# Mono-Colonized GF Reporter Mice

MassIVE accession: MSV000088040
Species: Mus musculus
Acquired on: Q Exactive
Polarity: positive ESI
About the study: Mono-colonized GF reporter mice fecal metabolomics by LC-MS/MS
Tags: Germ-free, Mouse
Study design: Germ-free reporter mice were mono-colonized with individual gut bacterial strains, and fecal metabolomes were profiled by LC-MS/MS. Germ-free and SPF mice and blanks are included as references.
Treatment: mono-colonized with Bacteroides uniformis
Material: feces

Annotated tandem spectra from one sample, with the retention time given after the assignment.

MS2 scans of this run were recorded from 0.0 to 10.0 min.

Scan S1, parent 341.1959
95.0856:37[C7H11+] 97.0649:100[C6H9O+] 99.0442:39[C5H7O2+] 101.0599:31[C5H9O2+] 109.0650:39[C7H9O+] 113.0598:31[C6H9O2+] 115.0756:32[C6H11O2+] 121.1014:35 123.0807:81 137.0965:32
Scan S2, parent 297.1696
85.0285:27[C4H5O2+] 95.0856:31[C7H11+] 97.0649:61[C6H9O+] 99.0442:100[C5H7O2+] 109.1014:30[C8H13+] 111.0806:31[C7H11O+] 113.0599:28[C6H9O2+] 121.1014:27 123.0807:62 137.0965:29
Scan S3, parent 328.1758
95.0856:34[C7H11+] 97.0649:97[C6H9O+] 99.0441:69[C5H7O2+] 101.0598:68[C5H9O2+] 109.0650:52[C7H9O+] 111.0442:40[C6H7O2+] 111.0806:33[C7H11O+] 113.0598:60[C6H9O2+] 123.0807:100 169.0861:63[C9H13O3+]
Scan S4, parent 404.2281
97.0649:96[C6H9O+] 99.0441:53[C5H7O2+] 101.0598:57[C5H9O2+] 109.0650:72[C7H9O+] 113.0599:54[C6H9O2+] 115.0756:52[C6H11O2+] 121.1014:41 123.0807:100 125.0600:46[C7H9O2+] 169.0861:93[C9H13O3+]
Scan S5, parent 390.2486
97.0649:43[C6H9O+] 99.0441:27[C5H7O2+] 101.0598:30[C5H9O2+] 109.0650:46[C7H9O+] 111.0806:28[C7H11O+] 113.0598:43[C6H9O2+] 123.0807:40 149.0235:47[C8H5O3+] 153.0912:18[C9H13O2+] 169.0861:100[C9H13O3+]
Scan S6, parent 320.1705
95.0856:13[C7H11+] 97.0649:100[C6H9O+] 99.0442:22[C5H7O2+] 101.0599:23[C5H9O2+] 109.0650:18[C7H9O+] 113.0599:25[C6H9O2+] 115.0756:38[C6H11O2+] 123.0807:18 125.0601:31[C7H9O2+] 143.0707:16[C7H11O3+]

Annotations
S1 (341.1959): Ion formula probably C18H29O6+. Eluted at 3.3 min.
S2 (297.1696): The ion is C16H25O5+. Eluted at 3.8 min.
S3 (328.1758): Ion formula probably C16H26NO6+. This ion alone may not settle the call. Eluted at 3.2 min.
S4 (404.2281): The ion is C19H34NO8+. Eluted at 3.0 min.
S5 (390.2486): Ion C19H36NO7+, likely [M+NH4]+ of C19H32O7; structure open. Eluted at 3.2 min.
S6 (320.1705): The ion is C14H26NO7+. Eluted at 3.1 min.
